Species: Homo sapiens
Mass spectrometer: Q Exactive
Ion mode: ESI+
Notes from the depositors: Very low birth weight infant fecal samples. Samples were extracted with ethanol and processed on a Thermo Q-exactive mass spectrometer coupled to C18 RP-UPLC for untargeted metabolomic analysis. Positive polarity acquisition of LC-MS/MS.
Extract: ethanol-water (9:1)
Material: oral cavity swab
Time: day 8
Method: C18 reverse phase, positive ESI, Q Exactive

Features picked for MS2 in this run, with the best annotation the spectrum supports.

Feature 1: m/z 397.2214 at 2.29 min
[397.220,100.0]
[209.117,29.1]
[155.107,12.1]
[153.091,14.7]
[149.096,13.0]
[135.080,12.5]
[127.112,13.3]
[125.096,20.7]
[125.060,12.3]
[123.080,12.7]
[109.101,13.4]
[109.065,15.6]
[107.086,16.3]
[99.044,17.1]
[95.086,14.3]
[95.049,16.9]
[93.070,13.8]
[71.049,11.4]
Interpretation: Precursor ion composition C21H33O7+; no structure assigned.
Peak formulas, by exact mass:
397.220: C21H33O7+ precursor
209.117: C12H17O3+ (loss of C9H16O4)
155.107: C9H15O2+
153.091: C9H13O2+
127.112: C8H15O+
125.060: C7H9O2+
109.101: C8H13+
109.065: C7H9O+
107.086: C8H11+
99.044: C5H7O2+
95.086: C7H11+
95.049: C6H7O+
93.070: C7H9+
71.049: C4H7O+

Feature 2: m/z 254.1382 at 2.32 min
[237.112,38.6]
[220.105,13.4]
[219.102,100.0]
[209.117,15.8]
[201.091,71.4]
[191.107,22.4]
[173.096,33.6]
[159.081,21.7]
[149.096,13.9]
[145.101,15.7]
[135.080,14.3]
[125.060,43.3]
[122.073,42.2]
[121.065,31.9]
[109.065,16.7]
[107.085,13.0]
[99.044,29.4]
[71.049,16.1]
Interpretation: Ion formula C13H20NO4+; adduct and structure open.
Peak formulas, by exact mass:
237.112: C13H17O4+ (loss of NH3)
219.102: C13H15O3+ (loss of H2O + NH3)
209.117: C12H17O3+ (loss of CH3NO)
201.091: C13H13O2+ (loss of 2 H2O + NH3)
191.107: C12H15O2+ (loss of CH5NO2)
173.096: C12H13O+ (loss of CH7NO3)
159.081: C11H11O+ (loss of C2H9NO3)
145.101: C11H13+ (loss of C2H7NO4)
125.060: C7H9O2+ (loss of C6H11NO2)
122.073: C8H10O+•
121.065: C8H9O+ (loss of C5H11NO3)
109.065: C7H9O+ (loss of C6H11NO3)
107.085: C8H11+ (loss of C5H9NO4)
99.044: C5H7O2+ (loss of C8H13NO2)
71.049: C4H7O+ (loss of C9H13NO3)

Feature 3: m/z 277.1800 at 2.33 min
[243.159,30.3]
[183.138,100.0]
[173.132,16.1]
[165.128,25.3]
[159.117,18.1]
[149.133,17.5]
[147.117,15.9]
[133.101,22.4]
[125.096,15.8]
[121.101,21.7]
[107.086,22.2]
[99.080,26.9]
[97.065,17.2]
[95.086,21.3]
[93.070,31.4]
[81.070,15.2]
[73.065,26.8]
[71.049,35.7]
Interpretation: Ion formula C17H25O3+; adduct and structure open.
Peak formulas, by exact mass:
183.138: C11H19O2+ (loss of C6H6O)
173.132: C13H17+ (loss of C4H8O3)
165.128: C11H17O+ (loss of C6H8O2)
159.117: C12H15+ (loss of C5H10O3)
149.133: C11H17+ (loss of C6H8O3)
147.117: C11H15+ (loss of C6H10O3)
107.086: C8H11+ (loss of C9H14O3)
99.080: C6H11O+ (loss of C11H14O2)
97.065: C6H9O+ (loss of C11H16O2)
95.086: C7H11+ (loss of C10H14O3)
93.070: C7H9+ (loss of C10H16O3)
81.070: C6H9+ (loss of C11H16O3)
73.065: C4H9O+
71.049: C4H7O+

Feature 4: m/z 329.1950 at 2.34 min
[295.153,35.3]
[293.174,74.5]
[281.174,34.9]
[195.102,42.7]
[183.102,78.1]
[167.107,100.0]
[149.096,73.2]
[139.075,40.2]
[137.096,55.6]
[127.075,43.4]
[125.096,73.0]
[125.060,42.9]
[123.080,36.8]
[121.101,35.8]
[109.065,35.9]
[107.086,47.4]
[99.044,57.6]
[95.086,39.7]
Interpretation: Best ion formula, uncertain: C17H29O6+. This ion alone may not settle the call.
Peak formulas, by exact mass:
295.153: C16H23O5+ (loss of CH6O)
293.174: C17H25O4+ (loss of 2 H2O)
281.174: C16H25O4+ (loss of CH4O2)
195.102: C11H15O3+ (loss of C6H14O3)
183.102: C10H15O3+ (loss of C7H14O3)
167.107: C10H15O2+ (loss of C7H14O4)
139.075: C8H11O2+ (loss of C9H18O4)
137.096: C9H13O+ (loss of C8H16O5)
127.075: C7H11O2+
125.060: C7H9O2+
109.065: C7H9O+
107.086: C8H11+
99.044: C5H7O2+
95.086: C7H11+

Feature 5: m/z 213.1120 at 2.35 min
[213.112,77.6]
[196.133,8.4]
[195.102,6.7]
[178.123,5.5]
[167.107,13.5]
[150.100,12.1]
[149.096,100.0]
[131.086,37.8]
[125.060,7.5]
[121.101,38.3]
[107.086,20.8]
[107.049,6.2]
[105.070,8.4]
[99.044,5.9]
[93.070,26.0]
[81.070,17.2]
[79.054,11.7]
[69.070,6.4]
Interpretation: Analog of FA 12:2;O2; mass difference -16.0313, -CH4. (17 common, 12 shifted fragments) That gives C11H16O4 ([M+H]+). The formula is firmer than the structure.
Peak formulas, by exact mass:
213.112: C11H17O4+ precursor
167.107: C10H15O2+ (loss of CH2O2)
131.086: C10H11+ (loss of CH6O4)
125.060: C7H9O2+ (loss of C4H8O2)
107.086: C8H11+ (loss of C3H6O4)
107.049: C7H7O+ (loss of C4H10O3)
105.070: C8H9+ (loss of C3H8O4)
93.070: C7H9+ (loss of C4H8O4)
81.070: C6H9+ (loss of C5H8O4)
79.054: C6H7+ (loss of C5H10O4)
69.070: C5H9+ (loss of C6H8O4)

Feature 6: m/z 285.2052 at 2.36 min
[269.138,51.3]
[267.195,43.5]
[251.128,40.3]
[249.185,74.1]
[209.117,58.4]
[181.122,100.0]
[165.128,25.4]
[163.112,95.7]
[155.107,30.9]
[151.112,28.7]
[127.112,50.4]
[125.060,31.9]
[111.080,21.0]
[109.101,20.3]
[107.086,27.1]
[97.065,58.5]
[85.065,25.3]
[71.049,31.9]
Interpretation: Ion formula C16H29O4+; adduct and structure open.
Peak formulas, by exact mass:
267.195: C16H27O3+ (loss of H2O)
249.185: C16H25O2+ (loss of 2 H2O)
181.122: C11H17O2+ (loss of C5H12O2)
165.128: C11H17O+ (loss of C5H12O3)
155.107: C9H15O2+ (loss of C7H14O2)
151.112: C10H15O+ (loss of C6H14O3)
127.112: C8H15O+ (loss of C8H14O3)
125.060: C7H9O2+ (loss of C9H20O2)
111.080: C7H11O+ (loss of C9H18O3)
109.101: C8H13+ (loss of C8H16O4)
107.086: C8H11+ (loss of C8H18O4)
97.065: C6H9O+ (loss of C10H20O3)
85.065: C5H9O+
71.049: C4H7O+

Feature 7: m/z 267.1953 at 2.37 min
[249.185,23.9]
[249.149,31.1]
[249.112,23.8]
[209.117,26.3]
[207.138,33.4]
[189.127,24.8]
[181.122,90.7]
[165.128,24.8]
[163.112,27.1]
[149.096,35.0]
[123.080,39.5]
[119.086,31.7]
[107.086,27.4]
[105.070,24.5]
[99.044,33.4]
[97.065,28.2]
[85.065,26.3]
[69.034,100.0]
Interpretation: Ion formula C16H27O3+; adduct and structure open. May be an in-source fragment of 6.
Peak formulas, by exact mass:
249.185: C16H25O2+ (loss of H2O)
209.117: C12H17O3+ (loss of C4H10)
207.138: C13H19O2+ (loss of C3H8O)
189.127: C13H17O+ (loss of C3H10O2)
181.122: C11H17O2+ (loss of C5H10O)
165.128: C11H17O+ (loss of C5H10O2)
163.112: C11H15O+ (loss of C5H12O2)
119.086: C9H11+ (loss of C7H16O3)
107.086: C8H11+ (loss of C8H16O3)
105.070: C8H9+ (loss of C8H18O3)
99.044: C5H7O2+ (loss of C11H20O)
97.065: C6H9O+ (loss of C10H18O2)
85.065: C5H9O+ (loss of C11H18O2)
69.034: C4H5O+ (loss of C12H22O2)

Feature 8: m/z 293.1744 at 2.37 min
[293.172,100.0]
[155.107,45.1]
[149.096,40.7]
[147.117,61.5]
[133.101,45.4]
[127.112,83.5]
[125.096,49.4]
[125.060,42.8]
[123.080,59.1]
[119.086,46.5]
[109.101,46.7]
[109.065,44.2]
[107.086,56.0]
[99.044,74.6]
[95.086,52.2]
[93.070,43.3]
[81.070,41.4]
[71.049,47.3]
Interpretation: Not annotated.

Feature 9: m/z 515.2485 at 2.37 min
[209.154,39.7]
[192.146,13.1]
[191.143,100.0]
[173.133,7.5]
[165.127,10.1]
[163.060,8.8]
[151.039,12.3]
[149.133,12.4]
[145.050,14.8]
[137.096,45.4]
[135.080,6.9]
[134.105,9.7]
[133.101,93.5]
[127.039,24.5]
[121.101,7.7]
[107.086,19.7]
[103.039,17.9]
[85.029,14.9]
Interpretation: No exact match. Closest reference: a known compound, CC1=C(C=CC(C)OC2OC(CO)C(O)C(O)C2OC2OCC(O)(CO)C2O)C(C)(C)CC(=O)C1 ([M+H]+ 503.2487), shifted by +12.0000 (+C). (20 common, 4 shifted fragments) Likely C25H38O11, observed as [M+H]+. The scaffold is a hypothesis.
Peak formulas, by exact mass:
209.154: C13H21O2+
191.143: C13H19O+
173.133: C13H17+
149.133: C11H17+
145.050: C6H9O4+
137.096: C9H13O+
107.086: C8H11+
85.029: C4H5O2+

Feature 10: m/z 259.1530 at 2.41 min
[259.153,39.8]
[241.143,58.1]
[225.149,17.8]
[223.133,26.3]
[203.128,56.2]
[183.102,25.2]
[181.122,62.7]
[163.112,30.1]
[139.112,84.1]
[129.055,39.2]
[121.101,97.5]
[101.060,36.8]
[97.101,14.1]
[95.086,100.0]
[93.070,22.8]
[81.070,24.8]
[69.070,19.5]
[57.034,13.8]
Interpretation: Best ion formula, uncertain: C13H23O5+.
Peak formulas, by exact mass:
259.153: C13H23O5+ precursor
241.143: C13H21O4+ (loss of H2O)
223.133: C13H19O3+ (loss of 2 H2O)
203.128: C10H19O4+ (loss of C3H4O)
183.102: C10H15O3+ (loss of C3H8O2)
181.122: C11H17O2+ (loss of C2H6O3)
163.112: C11H15O+ (loss of C2H8O4)
139.112: C9H15O+ (loss of C4H8O4)
129.055: C6H9O3+ (loss of C7H14O2)
101.060: C5H9O2+ (loss of C8H14O3)
97.101: C7H13+ (loss of C6H10O5)
95.086: C7H11+ (loss of C6H12O5)
93.070: C7H9+ (loss of C6H14O5)
81.070: C6H9+ (loss of C7H14O5)
69.070: C5H9+ (loss of C8H14O5)
57.034: C3H5O+

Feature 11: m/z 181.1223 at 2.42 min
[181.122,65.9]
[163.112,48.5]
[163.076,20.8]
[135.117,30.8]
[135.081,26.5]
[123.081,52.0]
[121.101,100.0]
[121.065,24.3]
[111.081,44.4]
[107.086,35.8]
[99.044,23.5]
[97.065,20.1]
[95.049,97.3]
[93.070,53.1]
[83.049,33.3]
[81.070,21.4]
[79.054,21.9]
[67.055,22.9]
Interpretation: Ion formula C11H17O2+; adduct and structure open. Possibly formed in the source.
Peak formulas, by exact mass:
181.122: C11H17O2+ precursor
163.112: C11H15O+ (loss of H2O)
135.117: C10H15+ (loss of CH2O2)
121.065: C8H9O+ (loss of C3H8O)
111.081: C7H11O+ (loss of C4H6O)
107.086: C8H11+ (loss of C3H6O2)
99.044: C5H7O2+ (loss of C6H10)
97.065: C6H9O+ (loss of C5H8O)
95.049: C6H7O+ (loss of C5H10O)
93.070: C7H9+ (loss of C4H8O2)
83.049: C5H7O+ (loss of C6H10O)
81.070: C6H9+ (loss of C5H8O2)
79.054: C6H7+ (loss of C5H10O2)
67.055: C5H7+ (loss of C6H10O2)

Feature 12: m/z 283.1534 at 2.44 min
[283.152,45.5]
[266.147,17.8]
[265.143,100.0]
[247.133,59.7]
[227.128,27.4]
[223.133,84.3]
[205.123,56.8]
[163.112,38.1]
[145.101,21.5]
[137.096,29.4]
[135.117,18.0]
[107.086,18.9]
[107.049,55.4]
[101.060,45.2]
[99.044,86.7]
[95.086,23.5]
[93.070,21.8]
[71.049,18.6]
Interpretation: Ion formula C15H23O5+; adduct and structure open.
Peak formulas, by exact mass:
283.152: C15H23O5+ precursor
265.143: C15H21O4+ (loss of H2O)
247.133: C15H19O3+ (loss of 2 H2O)
227.128: C12H19O4+ (loss of C3H4O)
223.133: C13H19O3+ (loss of C2H4O2)
205.123: C13H17O2+ (loss of C2H6O3)
163.112: C11H15O+ (loss of C4H8O4)
145.101: C11H13+ (loss of C4H10O5)
137.096: C9H13O+ (loss of C6H10O4)
135.117: C10H15+ (loss of C5H8O5)
107.086: C8H11+ (loss of C7H12O5)
107.049: C7H7O+ (loss of C8H16O4)
101.060: C5H9O2+ (loss of C10H14O3)
99.044: C5H7O2+ (loss of C10H16O3)
95.086: C7H11+ (loss of C8H12O5)
93.070: C7H9+ (loss of C8H14O5)
71.049: C4H7O+

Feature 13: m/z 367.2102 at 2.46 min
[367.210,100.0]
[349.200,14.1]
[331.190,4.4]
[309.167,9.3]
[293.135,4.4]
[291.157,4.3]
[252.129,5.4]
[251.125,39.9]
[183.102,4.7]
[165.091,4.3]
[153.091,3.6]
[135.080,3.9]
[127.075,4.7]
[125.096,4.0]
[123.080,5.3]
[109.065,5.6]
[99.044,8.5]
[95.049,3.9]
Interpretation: Ion C18H32NaO6+, likely [M+Na]+ of C18H32O6; structure open. This ion alone may not settle the call.
Peak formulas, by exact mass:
367.210: C18H32NaO6+ precursor
349.200: C18H30NaO5+ (loss of H2O)
309.167: C15H26NaO5+ (loss of C3H6O)
293.135: C14H22NaO5+ (loss of C4H10O)
291.157: C15H24NaO4+ (loss of C3H8O2)
251.125: C12H20NaO4+ (loss of C6H12O2)
183.102: C10H15O3+ (loss of C8H17NaO3)
165.091: C10H13O2+
153.091: C9H13O2+
127.075: C7H11O2+
109.065: C7H9O+
99.044: C5H7O2+
95.049: C6H7O+

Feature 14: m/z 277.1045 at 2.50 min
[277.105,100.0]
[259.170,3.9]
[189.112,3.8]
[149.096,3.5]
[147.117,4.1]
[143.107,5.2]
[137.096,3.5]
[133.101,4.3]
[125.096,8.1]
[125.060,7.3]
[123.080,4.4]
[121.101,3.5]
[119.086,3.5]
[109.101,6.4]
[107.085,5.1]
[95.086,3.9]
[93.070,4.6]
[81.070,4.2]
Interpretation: Ion C13H18NaO5+, likely [M+Na]+ of C13H18O5; structure open.
Peak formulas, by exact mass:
277.105: C13H18NaO5+ precursor
189.112: C9H17O4+ (loss of C4HNaO)
147.117: C11H15+ (loss of C2H3NaO5)
143.107: C8H15O2+ (loss of C5H3NaO3)
137.096: C9H13O+ (loss of C4H5NaO4)
125.060: C7H9O2+ (loss of C6H9NaO3)
119.086: C9H11+ (loss of C4H7NaO5)
109.101: C8H13+ (loss of C5H5NaO5)
107.085: C8H11+ (loss of C5H7NaO5)
95.086: C7H11+ (loss of C6H7NaO5)
93.070: C7H9+ (loss of C6H9NaO5)
81.070: C6H9+ (loss of C7H9NaO5)

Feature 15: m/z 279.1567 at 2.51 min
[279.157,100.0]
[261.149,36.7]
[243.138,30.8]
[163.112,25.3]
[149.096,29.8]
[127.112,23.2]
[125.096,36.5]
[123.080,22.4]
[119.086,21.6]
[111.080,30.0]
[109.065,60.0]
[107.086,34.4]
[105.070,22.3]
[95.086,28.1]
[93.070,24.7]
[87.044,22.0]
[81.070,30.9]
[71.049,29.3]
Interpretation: Ion formula C14H24NaO4+; adduct and structure open. This ion alone may not settle the call.
Peak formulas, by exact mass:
279.157: C14H24NaO4+ precursor
163.112: C11H15O+ (loss of C3H9NaO3)
127.112: C8H15O+ (loss of C6H9NaO3)
119.086: C9H11+ (loss of C5H13NaO4)
111.080: C7H11O+ (loss of C7H13NaO3)
109.065: C7H9O+ (loss of C7H15NaO3)
107.086: C8H11+ (loss of C6H13NaO4)
105.070: C8H9+ (loss of C6H15NaO4)
95.086: C7H11+ (loss of C7H13NaO4)
93.070: C7H9+ (loss of C7H15NaO4)
87.044: C4H7O2+ (loss of C10H17NaO2)
81.070: C6H9+ (loss of C8H15NaO4)
71.049: C4H7O+

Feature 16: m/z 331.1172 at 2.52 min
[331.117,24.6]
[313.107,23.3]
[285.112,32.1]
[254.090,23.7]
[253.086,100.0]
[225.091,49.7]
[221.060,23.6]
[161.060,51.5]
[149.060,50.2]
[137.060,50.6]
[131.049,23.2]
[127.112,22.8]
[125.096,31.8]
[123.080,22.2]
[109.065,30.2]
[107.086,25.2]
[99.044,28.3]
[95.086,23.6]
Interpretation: Ion C18H19O6+, likely [M+H]+ of C18H18O6; structure open.
Peak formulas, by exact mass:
331.117: C18H19O6+ precursor
313.107: C18H17O5+ (loss of H2O)
285.112: C17H17O4+ (loss of CH2O2)
253.086: C16H13O3+ (loss of C2H6O3)
225.091: C15H13O2+ (loss of C3H6O4)
221.060: C15H9O2+ (loss of C3H10O4)
161.060: C10H9O2+ (loss of C8H10O4)
149.060: C9H9O2+ (loss of C9H10O4)
137.060: C8H9O2+ (loss of C10H10O4)
131.049: C9H7O+
109.065: C7H9O+
107.086: C8H11+
99.044: C5H7O2+
95.086: C7H11+
Ranked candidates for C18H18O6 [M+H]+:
Ficusal, COc1cc(C2Oc3c(OC)cc(C=O)cc3C2CO)ccc1O, p=0.09
3,4-bis(4-hydroxy-3-methoxyphenyl)oxolan-2-one, COc1cc(C2COC(=O)C2c2ccc(O)c(OC)c2)ccc1O, p=0.04
something else, p=0.87

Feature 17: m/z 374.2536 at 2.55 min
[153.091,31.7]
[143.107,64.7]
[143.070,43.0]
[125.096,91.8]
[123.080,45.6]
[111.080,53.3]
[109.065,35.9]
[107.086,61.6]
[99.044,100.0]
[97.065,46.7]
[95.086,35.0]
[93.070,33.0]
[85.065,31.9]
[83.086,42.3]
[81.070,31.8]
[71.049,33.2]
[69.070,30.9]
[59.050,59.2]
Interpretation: Ion C19H36NO6+, likely [M+NH4]+ of C19H32O6; structure open.
Peak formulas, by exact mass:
153.091: C9H13O2+
143.107: C8H15O2+
143.070: C7H11O3+
111.080: C7H11O+
109.065: C7H9O+
107.086: C8H11+
99.044: C5H7O2+
97.065: C6H9O+
95.086: C7H11+
93.070: C7H9+
85.065: C5H9O+
83.086: C6H11+
81.070: C6H9+
71.049: C4H7O+
69.070: C5H9+
59.050: C3H7O+

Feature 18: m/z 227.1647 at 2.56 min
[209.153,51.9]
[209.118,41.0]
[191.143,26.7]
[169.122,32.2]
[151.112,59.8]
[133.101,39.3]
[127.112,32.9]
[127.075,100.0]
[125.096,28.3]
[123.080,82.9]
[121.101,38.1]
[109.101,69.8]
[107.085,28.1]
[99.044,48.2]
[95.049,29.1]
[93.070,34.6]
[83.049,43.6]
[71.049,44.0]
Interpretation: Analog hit: 7-methylidene-10-oxo-4-propan-2-ylundec-5-enoic acid | C=C(C=CC(CCC(=O)O)C(C)C)CCC(C)=O | [M+H]+ | delta -26.0157 | -C2H2. (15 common, 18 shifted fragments) Likely C13H22O3, observed as [M+H]+. The link is tentative.
Peak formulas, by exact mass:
209.153: C13H21O2+ (loss of H2O)
191.143: C13H19O+ (loss of 2 H2O)
169.122: C10H17O2+ (loss of C3H6O)
151.112: C10H15O+ (loss of C3H8O2)
127.112: C8H15O+ (loss of C5H8O2)
127.075: C7H11O2+ (loss of C6H12O)
109.101: C8H13+ (loss of C5H10O3)
107.085: C8H11+ (loss of C5H12O3)
99.044: C5H7O2+ (loss of C8H16O)
95.049: C6H7O+ (loss of C7H16O2)
93.070: C7H9+ (loss of C6H14O3)
83.049: C5H7O+ (loss of C8H16O2)
71.049: C4H7O+ (loss of C9H16O2)

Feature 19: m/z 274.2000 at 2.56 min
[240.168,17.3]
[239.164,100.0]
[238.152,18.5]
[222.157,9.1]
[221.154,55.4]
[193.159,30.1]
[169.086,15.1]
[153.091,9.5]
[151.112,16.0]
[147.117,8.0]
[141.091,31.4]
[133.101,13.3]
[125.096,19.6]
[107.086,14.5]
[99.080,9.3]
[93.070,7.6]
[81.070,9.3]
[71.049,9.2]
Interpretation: Best ion formula, uncertain: C14H28NO4+.
Peak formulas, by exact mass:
239.164: C14H23O3+ (loss of H2O + NH3)
221.154: C14H21O2+ (loss of 2 H2O + NH3)
193.159: C13H21O+ (loss of CH7NO3)
147.117: C11H15+ (loss of C3H13NO4)
141.091: C8H13O2+ (loss of C6H15NO2)
107.086: C8H11+ (loss of C6H17NO4)
99.080: C6H11O+ (loss of C8H17NO3)
93.070: C7H9+ (loss of C7H19NO4)
81.070: C6H9+ (loss of C8H19NO4)
71.049: C4H7O+

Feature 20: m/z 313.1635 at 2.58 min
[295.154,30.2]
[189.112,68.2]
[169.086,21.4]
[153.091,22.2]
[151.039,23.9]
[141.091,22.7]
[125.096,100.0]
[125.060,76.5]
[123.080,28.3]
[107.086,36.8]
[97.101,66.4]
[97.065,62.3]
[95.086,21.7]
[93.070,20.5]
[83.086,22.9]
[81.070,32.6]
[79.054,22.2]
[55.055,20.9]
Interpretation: C16H25O6+ fits the precursor and fragments; [M+H]+ of C16H24O6. Structure not assigned.
Peak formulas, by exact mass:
295.154: C16H23O5+ (loss of H2O)
189.112: C9H17O4+ (loss of C7H8O2)
169.086: C9H13O3+ (loss of C7H12O3)
153.091: C9H13O2+ (loss of C7H12O4)
151.039: C8H7O3+ (loss of C8H18O3)
141.091: C8H13O2+ (loss of C8H12O4)
125.060: C7H9O2+ (loss of C9H16O4)
107.086: C8H11+
97.101: C7H13+
97.065: C6H9O+
95.086: C7H11+
93.070: C7H9+
83.086: C6H11+
81.070: C6H9+
79.054: C6H7+
55.055: C4H7+

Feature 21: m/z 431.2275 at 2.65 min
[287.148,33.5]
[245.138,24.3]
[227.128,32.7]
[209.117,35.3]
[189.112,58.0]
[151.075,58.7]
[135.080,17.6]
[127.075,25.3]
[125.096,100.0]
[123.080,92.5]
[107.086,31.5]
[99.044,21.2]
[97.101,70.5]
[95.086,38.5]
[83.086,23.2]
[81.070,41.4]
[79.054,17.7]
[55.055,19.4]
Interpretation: Ion formula C21H35O9+; adduct and structure open.
Peak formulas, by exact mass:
287.148: C14H23O6+ (loss of C7H12O3)
245.138: C12H21O5+ (loss of C9H14O4)
227.128: C12H19O4+
209.117: C12H17O3+
189.112: C9H17O4+
151.075: C9H11O2+
127.075: C7H11O2+
107.086: C8H11+
99.044: C5H7O2+
97.101: C7H13+
95.086: C7H11+
83.086: C6H11+
81.070: C6H9+
79.054: C6H7+
55.055: C4H7+

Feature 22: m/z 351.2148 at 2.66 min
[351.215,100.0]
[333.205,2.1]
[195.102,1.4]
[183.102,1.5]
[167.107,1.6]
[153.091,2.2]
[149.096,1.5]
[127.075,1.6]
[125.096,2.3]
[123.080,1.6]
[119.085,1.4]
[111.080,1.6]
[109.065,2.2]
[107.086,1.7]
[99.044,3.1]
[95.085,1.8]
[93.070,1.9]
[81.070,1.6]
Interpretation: Ion formula C20H31O5+; adduct and structure open.
Peak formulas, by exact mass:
351.215: C20H31O5+ precursor
333.205: C20H29O4+ (loss of H2O)
195.102: C11H15O3+ (loss of C9H16O2)
183.102: C10H15O3+ (loss of C10H16O2)
167.107: C10H15O2+ (loss of C10H16O3)
153.091: C9H13O2+ (loss of C11H18O3)
127.075: C7H11O2+
119.085: C9H11+
111.080: C7H11O+
109.065: C7H9O+
107.086: C8H11+
99.044: C5H7O2+
95.085: C7H11+
93.070: C7H9+
81.070: C6H9+

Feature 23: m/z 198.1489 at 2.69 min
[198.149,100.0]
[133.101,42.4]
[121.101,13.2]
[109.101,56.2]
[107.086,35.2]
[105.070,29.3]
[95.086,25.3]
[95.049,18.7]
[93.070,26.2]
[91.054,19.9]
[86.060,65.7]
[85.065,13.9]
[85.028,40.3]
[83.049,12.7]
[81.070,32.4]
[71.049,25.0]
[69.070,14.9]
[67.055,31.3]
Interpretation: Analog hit: 3-hydroxy-4-decenoic acid | CCCCCC=CC(O)CC(=O)O | [M+H-H2O]+ | delta +29.0265 | +CH3N. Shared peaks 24, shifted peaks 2. That gives C11H20NO2+. Treat the relationship as a lead only.
Peak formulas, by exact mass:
198.149: C11H20NO2+ precursor
109.101: C8H13+ (loss of C3H7NO2)
107.086: C8H11+ (loss of C3H9NO2)
105.070: C8H9+ (loss of C3H11NO2)
95.086: C7H11+ (loss of C4H9NO2)
95.049: C6H7O+ (loss of C5H13NO)
93.070: C7H9+ (loss of C4H11NO2)
91.054: C7H7+ (loss of C4H13NO2)
86.060: C4H8NO+ (loss of C7H12O)
85.065: C5H9O+ (loss of C6H11NO)
85.028: C4H5O2+ (loss of C7H15N)
83.049: C5H7O+ (loss of C6H13NO)
81.070: C6H9+ (loss of C5H11NO2)
71.049: C4H7O+ (loss of C7H13NO)
69.070: C5H9+ (loss of C6H11NO2)
67.055: C5H7+ (loss of C6H13NO2)

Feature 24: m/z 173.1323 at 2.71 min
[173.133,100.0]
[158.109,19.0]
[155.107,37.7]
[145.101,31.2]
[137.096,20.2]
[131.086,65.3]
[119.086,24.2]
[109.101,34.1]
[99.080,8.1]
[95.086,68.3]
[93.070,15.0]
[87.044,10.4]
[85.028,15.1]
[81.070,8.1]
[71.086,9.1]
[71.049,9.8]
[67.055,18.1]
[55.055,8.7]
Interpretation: Ion formula C13H17+; adduct and structure open.
Peak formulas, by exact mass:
173.133: C13H17+ precursor
158.109: C12H14+•
145.101: C11H13+ (loss of C2H4)
131.086: C10H11+ (loss of C3H6)
119.086: C9H11+ (loss of C4H6)
109.101: C8H13+ (loss of C5H4)
95.086: C7H11+ (loss of C6H6)
93.070: C7H9+ (loss of C6H8)
81.070: C6H9+ (loss of C7H8)
71.086: C5H11+ (loss of C8H6)
67.055: C5H7+ (loss of C8H10)
55.055: C4H7+ (loss of C9H10)

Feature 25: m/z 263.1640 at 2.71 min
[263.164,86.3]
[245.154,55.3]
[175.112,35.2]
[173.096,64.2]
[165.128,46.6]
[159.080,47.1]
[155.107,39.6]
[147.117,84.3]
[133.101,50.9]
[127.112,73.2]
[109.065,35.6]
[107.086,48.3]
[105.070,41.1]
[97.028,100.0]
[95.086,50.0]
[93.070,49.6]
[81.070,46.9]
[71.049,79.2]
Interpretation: Ion formula C16H23O3+; adduct and structure open.
Peak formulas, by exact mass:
263.164: C16H23O3+ precursor
245.154: C16H21O2+ (loss of H2O)
175.112: C12H15O+ (loss of C4H8O2)
173.096: C12H13O+ (loss of C4H10O2)
165.128: C11H17O+ (loss of C5H6O2)
159.080: C11H11O+ (loss of C5H12O2)
155.107: C9H15O2+ (loss of C7H8O)
147.117: C11H15+ (loss of C5H8O3)
127.112: C8H15O+ (loss of C8H8O2)
109.065: C7H9O+ (loss of C9H14O2)
107.086: C8H11+ (loss of C8H12O3)
105.070: C8H9+ (loss of C8H14O3)
97.028: C5H5O2+ (loss of C11H18O)
95.086: C7H11+ (loss of C9H12O3)
93.070: C7H9+ (loss of C9H14O3)
81.070: C6H9+ (loss of C10H14O3)
71.049: C4H7O+ (loss of C12H16O2)

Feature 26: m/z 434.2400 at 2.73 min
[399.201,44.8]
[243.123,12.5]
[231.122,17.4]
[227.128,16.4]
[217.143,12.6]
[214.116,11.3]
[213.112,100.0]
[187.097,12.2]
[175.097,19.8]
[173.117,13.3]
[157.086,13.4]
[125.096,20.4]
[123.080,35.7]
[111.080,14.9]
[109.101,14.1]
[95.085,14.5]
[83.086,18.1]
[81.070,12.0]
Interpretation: Ion C20H36NO9+, likely [M+NH4]+ of C20H32O9; structure open.
Peak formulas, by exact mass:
399.201: C20H31O8+ (loss of H2O + NH3)
243.123: C12H19O5+ (loss of C8H17NO4)
231.122: C11H19O5+
227.128: C12H19O4+
217.143: C11H21O4+
213.112: C11H17O4+
187.097: C9H15O4+
175.097: C8H15O4+
173.117: C9H17O3+
157.086: C8H13O3+
111.080: C7H11O+
109.101: C8H13+
95.085: C7H11+
83.086: C6H11+
81.070: C6H9+

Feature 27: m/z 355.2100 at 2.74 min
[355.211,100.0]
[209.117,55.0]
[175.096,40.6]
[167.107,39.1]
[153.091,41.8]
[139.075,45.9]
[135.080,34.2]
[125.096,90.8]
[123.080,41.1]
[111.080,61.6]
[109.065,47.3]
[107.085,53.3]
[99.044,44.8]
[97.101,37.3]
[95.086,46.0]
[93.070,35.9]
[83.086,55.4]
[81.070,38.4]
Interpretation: Best ion formula, uncertain: C19H31O6+.
Peak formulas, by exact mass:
355.211: C19H31O6+ precursor
209.117: C12H17O3+ (loss of C7H14O3)
175.096: C8H15O4+ (loss of C11H16O2)
167.107: C10H15O2+ (loss of C9H16O4)
153.091: C9H13O2+
139.075: C8H11O2+
111.080: C7H11O+
109.065: C7H9O+
107.085: C8H11+
99.044: C5H7O2+
97.101: C7H13+
95.086: C7H11+
93.070: C7H9+
83.086: C6H11+
81.070: C6H9+

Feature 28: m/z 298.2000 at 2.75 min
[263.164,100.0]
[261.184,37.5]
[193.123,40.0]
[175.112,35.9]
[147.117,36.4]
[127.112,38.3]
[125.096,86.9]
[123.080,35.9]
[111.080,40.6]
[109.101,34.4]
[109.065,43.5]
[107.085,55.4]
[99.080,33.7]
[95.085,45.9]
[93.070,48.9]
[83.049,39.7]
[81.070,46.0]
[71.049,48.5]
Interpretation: Ion C16H28NO4+, likely [M+NH4]+ of C16H24O4; structure open.
Peak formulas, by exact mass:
263.164: C16H23O3+ (loss of H2O + NH3)
193.123: C12H17O2+ (loss of C4H11NO2)
147.117: C11H15+ (loss of C5H13NO4)
127.112: C8H15O+ (loss of C8H13NO3)
111.080: C7H11O+ (loss of C9H17NO3)
109.101: C8H13+ (loss of C8H15NO4)
109.065: C7H9O+ (loss of C9H19NO3)
107.085: C8H11+ (loss of C8H17NO4)
99.080: C6H11O+ (loss of C10H17NO3)
95.085: C7H11+
93.070: C7H9+
83.049: C5H7O+
81.070: C6H9+
71.049: C4H7O+

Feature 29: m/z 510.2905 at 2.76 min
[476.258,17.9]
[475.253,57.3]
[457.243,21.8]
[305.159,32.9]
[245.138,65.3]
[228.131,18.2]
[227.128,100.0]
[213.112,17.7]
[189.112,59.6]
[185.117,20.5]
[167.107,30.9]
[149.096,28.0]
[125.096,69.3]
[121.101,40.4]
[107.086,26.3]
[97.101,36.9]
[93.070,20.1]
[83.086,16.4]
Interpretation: Ion C23H44NO11+, likely [M+NH4]+ of C23H40O11; structure open.
Peak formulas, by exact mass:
475.253: C23H39O10+ (loss of H2O + NH3)
457.243: C23H37O9+ (loss of 2 H2O + NH3)
305.159: C14H25O7+
245.138: C12H21O5+
227.128: C12H19O4+
213.112: C11H17O4+
189.112: C9H17O4+
185.117: C10H17O3+
167.107: C10H15O2+
107.086: C8H11+
97.101: C7H13+
93.070: C7H9+
83.086: C6H11+
